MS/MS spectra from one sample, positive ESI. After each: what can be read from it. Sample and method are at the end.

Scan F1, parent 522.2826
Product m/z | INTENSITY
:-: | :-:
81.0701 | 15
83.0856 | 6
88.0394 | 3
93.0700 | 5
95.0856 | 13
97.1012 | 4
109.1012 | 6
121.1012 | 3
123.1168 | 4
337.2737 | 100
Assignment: Composition C24H45NO9P+; not identified further. Likely class: Glycerophospholipids. Confidence 0.99. RT 5.0 min.
Peak assignments: 337.2737: C21H37O3+; 109.1012: C8H13+; 95.0856: C7H11+; 93.0700: C7H9+; 83.0856: C6H11+; 81.0701: C6H9+

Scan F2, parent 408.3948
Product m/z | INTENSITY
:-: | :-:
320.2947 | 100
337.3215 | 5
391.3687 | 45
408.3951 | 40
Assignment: Likely formula C25H49N3O ([M+H]+, ion C25H50N3O+). Likely class: Carboximidic acids and derivatives. Confidence 0.99. RT 5.0 min.
Peak assignments: 408.3951: C25H50N3O+ precursor; 391.3687: C25H47N2O+ loss of NH3; 337.3215: C21H41N2O+ loss of C4H9N; 320.2947: C21H38NO+ loss of C4H12N2

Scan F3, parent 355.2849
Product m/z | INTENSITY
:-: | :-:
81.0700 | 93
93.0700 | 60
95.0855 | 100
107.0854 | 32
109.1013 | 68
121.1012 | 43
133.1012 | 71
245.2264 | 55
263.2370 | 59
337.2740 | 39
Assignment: Likely formula C21H38O4 ([M+H]+, ion C21H39O4+). Likely class: Fatty Acyls. Confidence 0.96. RT 5.0 min.
Peak assignments: 337.2740: C21H37O3+ loss of H2O; 263.2370: C18H31O+ loss of C3H8O3; 245.2264: C18H29+; 133.1012: C10H13+; 121.1012: C9H13+; 109.1013: C8H13+; 107.0854: C8H11+; 95.0855: C7H11+; 93.0700: C7H9+; 81.0700: C6H9+

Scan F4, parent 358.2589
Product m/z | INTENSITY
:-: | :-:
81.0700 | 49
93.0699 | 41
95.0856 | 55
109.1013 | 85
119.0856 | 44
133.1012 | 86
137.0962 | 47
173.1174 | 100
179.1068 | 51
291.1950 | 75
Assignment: Likely formula C19H32O5 ([M+NH4]+, ion C19H36NO5+). Confidence 0.91. RT 5.0 min.
Peak assignments: 291.1950: C18H27O3+ loss of CH9NO2; 179.1068: C11H15O2+; 173.1174: C9H17O3+; 137.0962: C9H13O+; 133.1012: C10H13+; 119.0856: C9H11+; 109.1013: C8H13+; 95.0856: C7H11+; 93.0699: C7H9+; 81.0700: C6H9+

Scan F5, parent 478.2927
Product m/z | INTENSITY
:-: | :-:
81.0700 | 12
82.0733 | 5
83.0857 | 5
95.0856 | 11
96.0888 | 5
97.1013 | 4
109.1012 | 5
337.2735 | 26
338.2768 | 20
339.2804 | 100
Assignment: Composition C23H45NO7P+; not identified further. Likely class: Glycerophospholipids. Confidence 0.90. RT 5.0 min.
Peak assignments: 337.2735: C21H37O3+; 109.1012: C8H13+; 95.0856: C7H11+; 83.0857: C6H11+; 81.0700: C6H9+

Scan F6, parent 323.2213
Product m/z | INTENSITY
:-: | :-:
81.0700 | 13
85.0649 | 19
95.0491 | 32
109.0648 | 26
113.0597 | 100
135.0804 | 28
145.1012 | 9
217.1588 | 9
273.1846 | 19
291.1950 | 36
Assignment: Composition C19H31O4+; not identified further. Confidence 0.99. RT 5.0 min.
Peak assignments: 291.1950: C18H27O3+ loss of CH4O; 273.1846: C18H25O2+ loss of CH6O2; 217.1588: C15H21O+; 145.1012: C11H13+; 135.0804: C9H11O+; 113.0597: C6H9O2+; 109.0648: C7H9O+; 95.0491: C6H7O+; 85.0649: C5H9O+; 81.0700: C6H9+

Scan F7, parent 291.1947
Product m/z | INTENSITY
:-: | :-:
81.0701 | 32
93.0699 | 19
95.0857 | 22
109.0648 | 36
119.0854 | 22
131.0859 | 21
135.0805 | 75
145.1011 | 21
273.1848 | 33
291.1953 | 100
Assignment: Level 3: related to the [M+H]+ ion of 8-[3-oxo-2-[(E)-pent-2-enyl]cyclopenten-1-yl]octanoic acid, CCC=CCC1=C(CCCCCCCC(=O)O)CCC1=O, with -H2 (-2.0157 Da). That gives C18H26O3 ([M+H]+). Reads as two fewer hydrogens (one more ring or double bond). The formula is firmer than the structure. Possibly an in-source product of F4. RT 5.1 min.
Peak assignments: 291.1953: C18H27O3+ precursor; 273.1848: C18H25O2+ loss of H2O; 145.1011: C11H13+; 135.0805: C9H11O+; 131.0859: C10H11+; 119.0854: C9H11+; 109.0648: C7H9O+; 95.0857: C7H11+; 93.0699: C7H9+; 81.0701: C6H9+

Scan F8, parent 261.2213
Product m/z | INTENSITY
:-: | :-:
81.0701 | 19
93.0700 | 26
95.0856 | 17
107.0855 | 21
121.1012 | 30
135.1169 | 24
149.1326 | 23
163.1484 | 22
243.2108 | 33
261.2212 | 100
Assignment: Composition C18H29O+; not identified further. Likely class: Fatty Acyls. Confidence 1.00. RT 5.1 min.
Peak assignments: 261.2212: C18H29O+ precursor; 243.2108: C18H27+ loss of H2O; 163.1484: C12H19+ loss of C6H10O; 149.1326: C11H17+; 135.1169: C10H15+; 121.1012: C9H13+; 107.0855: C8H11+; 95.0856: C7H11+; 93.0700: C7H9+; 81.0701: C6H9+

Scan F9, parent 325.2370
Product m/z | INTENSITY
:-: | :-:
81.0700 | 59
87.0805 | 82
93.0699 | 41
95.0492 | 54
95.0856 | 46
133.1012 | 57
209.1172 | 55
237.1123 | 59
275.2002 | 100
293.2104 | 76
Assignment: Composition C19H33O4+; not identified further. Confidence 0.99. RT 5.1 min.
Peak assignments: 293.2104: C18H29O3+ loss of CH4O; 275.2002: C18H27O2+ loss of CH6O2; 209.1172: C12H17O3+; 133.1012: C10H13+; 95.0856: C7H11+; 95.0492: C6H7O+; 93.0699: C7H9+; 87.0805: C5H11O+; 81.0700: C6H9+

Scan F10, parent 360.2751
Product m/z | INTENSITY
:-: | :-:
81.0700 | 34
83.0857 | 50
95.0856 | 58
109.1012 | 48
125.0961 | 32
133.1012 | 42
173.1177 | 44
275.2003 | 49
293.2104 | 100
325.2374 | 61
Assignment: Likely formula C19H34O5 ([M+NH4]+, ion C19H38NO5+). Likely class: Fatty Acyls. Confidence 0.97. RT 5.1 min.
Peak assignments: 325.2374: C19H33O4+ loss of H2O + NH3; 293.2104: C18H29O3+ loss of CH9NO2; 275.2003: C18H27O2+ loss of CH11NO3; 173.1177: C9H17O3+; 133.1012: C10H13+; 125.0961: C8H13O+; 109.1012: C8H13+; 95.0856: C7H11+; 83.0857: C6H11+; 81.0700: C6H9+

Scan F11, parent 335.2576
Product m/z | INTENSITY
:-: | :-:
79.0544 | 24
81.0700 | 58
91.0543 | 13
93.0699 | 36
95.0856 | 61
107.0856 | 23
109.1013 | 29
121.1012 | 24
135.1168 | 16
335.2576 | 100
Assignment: Composition C21H35O3+; not identified further. Confidence 1.00. RT 5.1 min.
Peak assignments: 335.2576: C21H35O3+ precursor; 135.1168: C10H15+; 121.1012: C9H13+; 109.1013: C8H13+; 107.0856: C8H11+; 95.0856: C7H11+; 93.0699: C7H9+; 91.0543: C7H7+; 81.0700: C6H9+; 79.0544: C6H7+

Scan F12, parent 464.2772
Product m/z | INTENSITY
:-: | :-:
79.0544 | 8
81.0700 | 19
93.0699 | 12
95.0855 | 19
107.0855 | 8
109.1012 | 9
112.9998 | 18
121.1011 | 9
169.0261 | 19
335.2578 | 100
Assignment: Likely formula C22H39O7P ([M+NH4]+, ion C22H43NO7P+). Likely class: Glycerophospholipids. Confidence 0.98. RT 5.1 min.
Chance of each structure for C22H39O7P [M+NH4]+: CCC=CCC=CCC=CCCCCCCCC(=O)OCC(O)COP(=O)(O)OC (in silico), p=0.16; CCC=CCC=CCC=CCCCCCCCC(=O)OC(CO)COP(=O)(O)OC (in silico), p=0.03; other, p=0.81
Peak assignments: 335.2578: C21H35O3+; 169.0261: C4H10O5P+; 121.1011: C9H13+; 112.9998: CH6O4P+; 109.1012: C8H13+; 107.0855: C8H11+; 95.0855: C7H11+; 93.0699: C7H9+; 81.0700: C6H9+; 79.0544: C6H7+

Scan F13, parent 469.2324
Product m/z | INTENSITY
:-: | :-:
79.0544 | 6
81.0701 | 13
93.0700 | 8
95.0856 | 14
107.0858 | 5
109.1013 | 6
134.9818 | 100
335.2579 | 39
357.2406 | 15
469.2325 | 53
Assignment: Likely formula C22H39O7P ([M+Na]+, ion C22H39NaO7P+). Confidence 0.98. RT 5.1 min.
Peak assignments: 469.2325: C22H39NaO7P+ precursor; 335.2579: C21H35O3+; 134.9818: CH5NaO4P+; 109.1013: C8H13+; 107.0858: C8H11+; 95.0856: C7H11+; 93.0700: C7H9+; 81.0701: C6H9+; 79.0544: C6H7+

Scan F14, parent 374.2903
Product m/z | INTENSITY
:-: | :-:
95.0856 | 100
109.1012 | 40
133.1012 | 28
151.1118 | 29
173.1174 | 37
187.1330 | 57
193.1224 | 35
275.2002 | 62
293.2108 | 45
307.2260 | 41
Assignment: Likely formula C20H36O5 ([M+NH4]+, ion C20H40NO5+). Confidence 0.98. RT 5.2 min.
Peak assignments: 307.2260: C19H31O3+ loss of CH9NO2; 293.2108: C18H29O3+ loss of C2H11NO2; 275.2002: C18H27O2+ loss of C2H13NO3; 193.1224: C12H17O2+; 187.1330: C10H19O3+; 173.1174: C9H17O3+; 151.1118: C10H15O+; 133.1012: C10H13+; 109.1012: C8H13+; 95.0856: C7H11+

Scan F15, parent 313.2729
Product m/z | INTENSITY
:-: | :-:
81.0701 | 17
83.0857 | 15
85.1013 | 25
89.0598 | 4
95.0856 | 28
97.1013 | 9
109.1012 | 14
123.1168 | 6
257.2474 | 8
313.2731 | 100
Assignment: Composition C19H37O3+; not identified further. Likely class: Glycerolipids. Confidence 1.00. RT 5.2 min.
Peak assignments: 313.2731: C19H37O3+ precursor; 257.2474: C16H33O2+ loss of C3H4O; 123.1168: C9H15+; 109.1012: C8H13+; 97.1013: C7H13+; 95.0856: C7H11+; 85.1013: C6H13+; 83.0857: C6H11+; 81.0701: C6H9+

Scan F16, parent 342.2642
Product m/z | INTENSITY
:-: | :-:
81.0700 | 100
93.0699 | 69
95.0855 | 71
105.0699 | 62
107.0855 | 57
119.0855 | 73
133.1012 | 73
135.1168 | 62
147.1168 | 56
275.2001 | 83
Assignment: Composition C19H36NO4+; not identified further. Confidence 1.00. RT 5.2 min.
Peak assignments: 275.2001: C18H27O2+ loss of CH9NO2; 147.1168: C11H15+; 135.1168: C10H15+; 133.1012: C10H13+; 119.0855: C9H11+; 107.0855: C8H11+; 105.0699: C8H9+; 95.0855: C7H11+; 93.0699: C7H9+; 81.0700: C6H9+

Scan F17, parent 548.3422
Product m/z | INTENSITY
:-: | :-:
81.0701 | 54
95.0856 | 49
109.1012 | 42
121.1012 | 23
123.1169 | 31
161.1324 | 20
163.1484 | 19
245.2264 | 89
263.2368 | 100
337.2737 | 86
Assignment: Likely formula C27H46O10 ([M+NH4]+, ion C27H50NO10+). Likely class: Fatty Acyls. Confidence 0.93. RT 5.2 min.
Peak assignments: 337.2737: C21H37O3+; 263.2368: C18H31O+; 245.2264: C18H29+; 163.1484: C12H19+; 161.1324: C12H17+; 123.1169: C9H15+; 121.1012: C9H13+; 109.1012: C8H13+; 95.0856: C7H11+; 81.0701: C6H9+

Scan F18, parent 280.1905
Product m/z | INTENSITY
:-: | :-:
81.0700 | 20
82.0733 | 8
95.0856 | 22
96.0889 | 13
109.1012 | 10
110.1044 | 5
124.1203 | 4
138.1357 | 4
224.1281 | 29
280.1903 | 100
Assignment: Composition C16H26NO3+; not identified further. Confidence 0.99. RT 5.2 min.
Peak assignments: 280.1903: C16H26NO3+ precursor; 224.1281: C12H18NO3+ loss of C4H8; 109.1012: C8H13+; 95.0856: C7H11+; 81.0700: C6H9+

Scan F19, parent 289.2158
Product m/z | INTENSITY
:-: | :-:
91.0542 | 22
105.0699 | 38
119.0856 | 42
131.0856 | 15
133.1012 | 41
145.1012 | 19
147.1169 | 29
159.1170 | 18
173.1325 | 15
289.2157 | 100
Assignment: Composition C19H29O2+; not identified further. Confidence 1.00. RT 5.2 min.
Peak assignments: 289.2157: C19H29O2+ precursor; 173.1325: C13H17+; 159.1170: C12H15+; 147.1169: C11H15+; 145.1012: C11H13+; 133.1012: C10H13+; 131.0856: C10H11+; 119.0856: C9H11+; 105.0699: C8H9+; 91.0542: C7H7+

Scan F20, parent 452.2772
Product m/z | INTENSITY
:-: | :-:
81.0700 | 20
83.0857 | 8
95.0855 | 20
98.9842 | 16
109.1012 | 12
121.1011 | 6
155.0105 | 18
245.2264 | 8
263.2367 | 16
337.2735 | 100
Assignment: Composition C21H43NO7P+; not identified further. Likely class: Glycerophospholipids. Confidence 0.99. RT 5.2 min.
Peak assignments: 263.2367: C18H31O+; 245.2264: C18H29+; 155.0105: C3H8O5P+; 121.1011: C9H13+; 109.1012: C8H13+; 98.9842: H4O4P+; 95.0855: C7H11+; 83.0857: C6H11+; 81.0700: C6H9+

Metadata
Source: Zea mays
Acquired on: Q-Exactive
Preparation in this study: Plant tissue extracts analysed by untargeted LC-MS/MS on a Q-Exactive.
Time: time point T4
Treatment: uninoculated control
Material: sprout
Dataset: Corn Time Laps II
Keywords: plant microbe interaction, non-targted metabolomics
